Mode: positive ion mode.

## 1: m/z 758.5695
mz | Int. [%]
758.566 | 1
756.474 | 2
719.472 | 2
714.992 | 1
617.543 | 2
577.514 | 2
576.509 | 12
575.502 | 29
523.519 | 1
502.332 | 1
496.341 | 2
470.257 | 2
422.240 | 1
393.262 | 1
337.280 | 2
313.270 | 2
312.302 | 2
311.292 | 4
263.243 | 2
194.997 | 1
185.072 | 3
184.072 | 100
phosphatidylcholine; PC 34:2; C42H80NO8P; [M+H]+. Elutes at 8.6 min.
Peak assignments: 184.072 C5H15NO4P+ | 575.502 C37H67O4+ | 576.509 C33H71NO4P+ | 758.566 precursor

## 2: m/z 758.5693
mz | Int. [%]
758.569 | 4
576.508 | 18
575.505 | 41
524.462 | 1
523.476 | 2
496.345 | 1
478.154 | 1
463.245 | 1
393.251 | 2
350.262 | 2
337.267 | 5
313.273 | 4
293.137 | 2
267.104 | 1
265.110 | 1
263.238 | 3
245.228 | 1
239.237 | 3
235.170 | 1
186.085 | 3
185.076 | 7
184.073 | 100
phosphatidylcholine; PC 34:2; C42H80NO8P; [M+H]+. Elutes at 8.6 min.
Peak assignments: 184.073 C5H15NO4P+ | 758.569 precursor

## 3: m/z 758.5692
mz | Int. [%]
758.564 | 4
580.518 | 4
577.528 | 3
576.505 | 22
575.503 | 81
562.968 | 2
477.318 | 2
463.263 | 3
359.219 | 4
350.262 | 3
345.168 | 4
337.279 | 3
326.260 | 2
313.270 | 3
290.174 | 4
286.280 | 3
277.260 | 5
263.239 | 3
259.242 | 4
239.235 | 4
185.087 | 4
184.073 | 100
Lipid: PC 34:2 (C42H80NO8P, [M+H]+). Only the total of carbons and double bonds is known. Elutes at 9.2 min.
Peak assignments: 184.073 C5H15NO4P+ | 290.174 C17H24NO3+ | 575.503 C37H67O4+ | 758.564 precursor

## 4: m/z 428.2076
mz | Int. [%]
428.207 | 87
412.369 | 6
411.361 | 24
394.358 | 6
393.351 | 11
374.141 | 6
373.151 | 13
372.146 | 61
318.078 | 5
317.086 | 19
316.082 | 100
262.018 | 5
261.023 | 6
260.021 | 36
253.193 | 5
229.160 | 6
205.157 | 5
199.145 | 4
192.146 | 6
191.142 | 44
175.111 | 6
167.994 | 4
Ion C25H34NOS2+, likely [M+H]+ of C25H33NOS2; structure open. Likely class: Benzothiazoles. Elutes at 9.5 min.
Peak assignments: 167.994 C7H6NS2+ | 175.111 C12H15O+ | 191.142 C13H19O+ | 316.082 C17H18NOS2+ | 372.146 C21H26NOS2+ (C4H8 lost) | 428.207 precursor

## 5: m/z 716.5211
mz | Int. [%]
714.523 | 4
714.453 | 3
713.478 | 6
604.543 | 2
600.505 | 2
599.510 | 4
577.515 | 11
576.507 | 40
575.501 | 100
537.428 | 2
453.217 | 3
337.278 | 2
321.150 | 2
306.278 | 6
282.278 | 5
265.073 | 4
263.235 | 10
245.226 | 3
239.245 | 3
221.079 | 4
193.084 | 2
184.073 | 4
[M+H]+ of PE 34:2, C39H74NO8P (rule-based lipid annotation). Only the total of carbons and double bonds is known. Elutes at 9.6 min.
Peak assignments: 282.278 C18H36NO+ | 306.278 C20H36NO+ | 575.501 C37H67O4+

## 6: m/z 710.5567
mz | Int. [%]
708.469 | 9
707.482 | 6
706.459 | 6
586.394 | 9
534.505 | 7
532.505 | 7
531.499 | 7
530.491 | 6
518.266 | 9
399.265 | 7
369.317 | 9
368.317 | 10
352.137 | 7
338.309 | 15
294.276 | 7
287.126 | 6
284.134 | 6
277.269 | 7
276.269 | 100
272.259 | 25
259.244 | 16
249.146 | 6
Ion formula C41H76NO8+; adduct and structure open. Elutes at 9.7 min.
Peak assignments: 272.259 C16H34NO2+ | 276.269 C19H34N+ | 284.134 C10H22NO8+ | 287.126 C17H19O4+ | 368.317 C22H42NO3+ | 530.491 C35H64NO2+ | 531.499 C32H67O5+ | 534.505 C38H64N+

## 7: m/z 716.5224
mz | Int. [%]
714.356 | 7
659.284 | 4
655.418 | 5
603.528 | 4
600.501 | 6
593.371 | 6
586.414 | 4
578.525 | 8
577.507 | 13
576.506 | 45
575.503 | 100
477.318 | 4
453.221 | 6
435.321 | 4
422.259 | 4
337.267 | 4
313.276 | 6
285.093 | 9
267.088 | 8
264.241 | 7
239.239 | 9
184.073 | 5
Ion formula C39H75NO8P+; adduct and structure open. Likely class: Glycerophospholipids. Elutes at 9.7 min.
Peak assignments: 184.073 C5H15NO4P+ | 575.503 C37H67O4+

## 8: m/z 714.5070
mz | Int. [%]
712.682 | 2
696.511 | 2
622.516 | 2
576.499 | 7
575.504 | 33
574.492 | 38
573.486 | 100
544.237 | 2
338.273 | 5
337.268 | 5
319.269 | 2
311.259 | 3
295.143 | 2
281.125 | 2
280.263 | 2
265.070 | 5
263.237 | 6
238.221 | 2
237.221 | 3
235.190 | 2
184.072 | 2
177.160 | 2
[M+H]+ of PE 34:3, C39H72NO8P (rule-based lipid annotation). Elutes at 10.0 min.
Peak assignments: 263.237 C18H31O+ | 573.486 C37H65O4+ | 575.504 C37H67O4+

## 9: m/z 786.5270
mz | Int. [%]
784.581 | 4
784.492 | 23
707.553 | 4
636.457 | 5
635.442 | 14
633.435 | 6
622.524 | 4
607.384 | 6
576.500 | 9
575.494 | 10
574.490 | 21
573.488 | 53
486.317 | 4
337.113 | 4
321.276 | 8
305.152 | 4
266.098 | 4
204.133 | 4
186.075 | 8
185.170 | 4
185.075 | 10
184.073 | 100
Ion formula C42H77NO10P+; adduct and structure open. Elutes at 10.2 min.
Peak assignments: 184.073 C5H15NO4P+ | 573.488 C37H65O4+ | 576.500 C36H66NO4+ | 635.442 C37H64O6P+ | 636.457 C33H67NO8P+

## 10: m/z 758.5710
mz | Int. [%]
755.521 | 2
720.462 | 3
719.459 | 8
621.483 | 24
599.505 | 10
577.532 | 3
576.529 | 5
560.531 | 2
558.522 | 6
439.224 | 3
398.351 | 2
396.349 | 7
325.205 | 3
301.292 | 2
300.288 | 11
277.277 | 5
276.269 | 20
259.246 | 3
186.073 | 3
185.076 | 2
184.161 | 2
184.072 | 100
[M+H]+ of PC 34:2, C42H80NO8P (rule-based lipid annotation). Elutes at 10.3 min.
Peak assignments: 184.072 C5H15NO4P+ | 276.269 C19H34N+ | 300.288 C18H38NO2+ | 558.522 C37H68NO2+ | 599.505 C39H67O4+ | 621.483 C34H70O7P+

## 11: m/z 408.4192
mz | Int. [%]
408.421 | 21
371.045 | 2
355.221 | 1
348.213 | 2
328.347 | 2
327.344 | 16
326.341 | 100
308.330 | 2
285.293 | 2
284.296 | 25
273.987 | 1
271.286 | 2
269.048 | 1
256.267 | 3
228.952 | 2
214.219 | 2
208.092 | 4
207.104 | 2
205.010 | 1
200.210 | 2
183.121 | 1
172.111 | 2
Ion C27H54NO+, likely [M+H]+ of C27H53NO; structure open. Likely class: Fatty Acyls. Elutes at 10.5 min.
Peak assignments: 284.296 C18H38NO+ | 326.341 C21H44NO+ (C6H10 lost) | 408.421 precursor

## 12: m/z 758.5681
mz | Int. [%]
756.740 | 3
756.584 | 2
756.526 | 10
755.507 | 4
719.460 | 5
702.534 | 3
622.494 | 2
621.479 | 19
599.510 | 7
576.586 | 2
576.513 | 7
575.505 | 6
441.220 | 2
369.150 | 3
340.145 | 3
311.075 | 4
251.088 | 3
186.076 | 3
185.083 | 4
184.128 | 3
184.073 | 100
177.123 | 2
PC 34:2, C42H80NO8P, [M+H]+; phosphatidylcholine by its class-specific fragments. Elutes at 10.6 min.
Peak assignments: 184.073 C5H15NO4P+ | 575.505 C37H67O4+

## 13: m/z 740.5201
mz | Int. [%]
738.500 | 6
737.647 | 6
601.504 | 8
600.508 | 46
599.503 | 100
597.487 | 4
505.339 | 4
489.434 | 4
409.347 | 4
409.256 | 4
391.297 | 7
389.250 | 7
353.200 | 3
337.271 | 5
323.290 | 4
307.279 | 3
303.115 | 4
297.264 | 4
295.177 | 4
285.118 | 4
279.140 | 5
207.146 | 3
[M+H]+ of PE 36:4, C41H74NO8P (rule-based lipid annotation). Elutes at 10.8 min.
Peak assignments: 303.115 C17H20O3P+ | 391.297 C21H44O4P+ | 409.347 C29H45O+ | 599.503 C39H67O4+

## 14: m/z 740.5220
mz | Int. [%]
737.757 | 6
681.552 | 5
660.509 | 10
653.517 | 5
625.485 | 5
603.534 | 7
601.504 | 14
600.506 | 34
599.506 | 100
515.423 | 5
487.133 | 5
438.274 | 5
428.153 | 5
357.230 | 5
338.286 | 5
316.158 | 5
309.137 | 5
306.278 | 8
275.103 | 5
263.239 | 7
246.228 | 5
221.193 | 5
Level 3: PE 36:4 | C41H74NO8P | [M+H]+. Only the total of carbons and double bonds is known. Elutes at 10.8 min.
Peak assignments: 275.103 C12H20O5P+ | 306.278 C20H36NO+ | 515.423 C30H60O4P+ | 599.506 C39H67O4+ | 603.534 C39H71O4+ | 660.509 C40H71NO4P+ (CH4O4 lost)

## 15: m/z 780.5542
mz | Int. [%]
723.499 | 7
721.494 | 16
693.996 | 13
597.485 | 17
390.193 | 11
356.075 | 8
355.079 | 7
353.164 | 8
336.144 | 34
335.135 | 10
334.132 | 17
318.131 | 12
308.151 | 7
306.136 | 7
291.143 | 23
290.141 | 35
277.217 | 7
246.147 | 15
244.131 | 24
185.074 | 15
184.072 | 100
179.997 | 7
PC 36:5, C44H78NO8P, [M+H]+; phosphatidylcholine by its class-specific fragments. Only the total of carbons and double bonds is known. Elutes at 11.1 min.
Peak assignments: 184.072 C5H15NO4P+ | 244.131 C8H23NO5P+ | 277.217 C18H29O2+ | 318.131 C10H25NO8P+ | 334.132 C18H23O4P+• | 390.193 C22H31O4P+•

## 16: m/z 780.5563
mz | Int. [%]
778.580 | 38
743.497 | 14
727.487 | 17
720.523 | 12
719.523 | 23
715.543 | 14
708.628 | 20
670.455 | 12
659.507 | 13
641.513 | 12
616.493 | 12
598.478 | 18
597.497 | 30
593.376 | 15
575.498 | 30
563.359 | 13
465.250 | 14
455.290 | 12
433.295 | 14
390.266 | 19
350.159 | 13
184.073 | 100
Lipid: PC 36:5 (C44H78NO8P, [M+H]+). Sum composition; the individual chains are not resolved. Elutes at 11.6 min.
Peak assignments: 184.073 C5H15NO4P+ | 433.295 C26H41O5+ | 455.290 C25H44O5P+ | 598.478 C31H69NO7P+ | 616.493 C38H66NO5+ | 670.455 C37H67O8P+• | 719.523 C42H74NO6P+•

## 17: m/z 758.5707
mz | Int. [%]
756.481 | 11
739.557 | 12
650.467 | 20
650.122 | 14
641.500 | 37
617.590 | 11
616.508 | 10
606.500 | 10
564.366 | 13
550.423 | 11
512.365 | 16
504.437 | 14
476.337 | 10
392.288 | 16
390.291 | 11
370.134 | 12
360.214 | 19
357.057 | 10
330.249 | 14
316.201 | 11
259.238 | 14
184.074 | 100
[M+H]+ of PC 34:2, C42H80NO8P (rule-based lipid annotation). Elutes at 11.6 min.
Peak assignments: 184.074 C5H15NO4P+ | 360.214 C14H35NO7P+ | 550.423 C29H61NO6P+ | 564.366 C28H55NO8P+ | 606.500 C37H69NO3P+ | 616.508 C35H71NO5P+

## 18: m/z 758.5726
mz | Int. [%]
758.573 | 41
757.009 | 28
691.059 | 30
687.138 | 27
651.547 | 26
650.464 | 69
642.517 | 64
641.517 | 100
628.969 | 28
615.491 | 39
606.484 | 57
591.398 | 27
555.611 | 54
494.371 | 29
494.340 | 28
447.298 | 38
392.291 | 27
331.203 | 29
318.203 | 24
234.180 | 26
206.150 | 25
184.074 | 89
PC 34:2, C42H80NO8P, [M+H]+; phosphatidylcholine by its class-specific fragments. Sum composition; the individual chains are not resolved. Elutes at 11.7 min.
Peak assignments: 184.074 C5H15NO4P+ | 331.203 C17H32O4P+ | 392.291 C20H43NO4P+ | 606.484 C33H69NO6P+ | 615.491 C39H68O3P+ | 651.547 C40H76O4P+ | 758.573 precursor

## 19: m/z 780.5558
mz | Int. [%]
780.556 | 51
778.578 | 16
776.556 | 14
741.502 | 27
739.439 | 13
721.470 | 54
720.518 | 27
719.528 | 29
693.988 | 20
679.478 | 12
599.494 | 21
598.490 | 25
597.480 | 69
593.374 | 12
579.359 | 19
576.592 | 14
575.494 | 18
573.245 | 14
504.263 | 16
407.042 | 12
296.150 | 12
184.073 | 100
Level 3: PC 36:5 | C44H78NO8P | [M+H]+. Elutes at 12.0 min.
Peak assignments: 184.073 C5H15NO4P+ | 296.150 C15H22NO5+ | 719.528 C42H74NO6P+• | 780.556 precursor

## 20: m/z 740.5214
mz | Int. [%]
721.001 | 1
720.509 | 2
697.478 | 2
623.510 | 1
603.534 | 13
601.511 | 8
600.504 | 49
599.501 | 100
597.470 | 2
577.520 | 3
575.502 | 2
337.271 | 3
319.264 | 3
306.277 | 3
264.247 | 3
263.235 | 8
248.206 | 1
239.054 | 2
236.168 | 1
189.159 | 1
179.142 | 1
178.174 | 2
Fragments are those of a phosphatidylethanolamine. Mass fits PE 36:4, C41H74NO8P, as [M+H]+. Elutes at 12.1 min.
Peak assignments: 263.235 C18H31O+ | 599.501 C39H67O4+ | 603.534 C39H71O4+

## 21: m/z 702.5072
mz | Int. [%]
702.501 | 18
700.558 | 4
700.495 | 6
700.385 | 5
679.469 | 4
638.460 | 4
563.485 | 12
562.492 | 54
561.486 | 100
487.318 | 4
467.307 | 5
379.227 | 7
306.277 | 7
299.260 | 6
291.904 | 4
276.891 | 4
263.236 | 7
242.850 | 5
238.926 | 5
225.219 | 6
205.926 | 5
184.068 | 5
Level 3: PE 33:2 | C38H72NO8P | [M+H]+. Elutes at 12.1 min.
Peak assignments: 263.236 C18H31O+ | 379.227 C25H31O3+ | 487.318 C26H48O6P+ | 561.486 C36H65O4+

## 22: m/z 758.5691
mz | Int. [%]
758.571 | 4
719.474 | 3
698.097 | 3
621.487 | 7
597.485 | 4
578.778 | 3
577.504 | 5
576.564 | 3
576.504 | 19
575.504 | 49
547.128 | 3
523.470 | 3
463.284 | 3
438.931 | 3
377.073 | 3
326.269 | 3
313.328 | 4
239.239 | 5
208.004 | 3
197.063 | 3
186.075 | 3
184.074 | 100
[M+H]+ of PC 34:2, C42H80NO8P (rule-based lipid annotation). Sum composition; the individual chains are not resolved. Elutes at 12.2 min.
Peak assignments: 184.074 C5H15NO4P+ | 575.504 C37H67O4+ | 758.571 precursor

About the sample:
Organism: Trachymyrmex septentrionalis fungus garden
Instrument: maXis
Study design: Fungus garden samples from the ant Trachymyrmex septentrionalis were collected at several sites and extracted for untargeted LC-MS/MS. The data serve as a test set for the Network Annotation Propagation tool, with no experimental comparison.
Material: fungus garden
Extract: dichloromethane/methanol
Method: C18 reversed phase, ESI, maXis Q-TOF
Study: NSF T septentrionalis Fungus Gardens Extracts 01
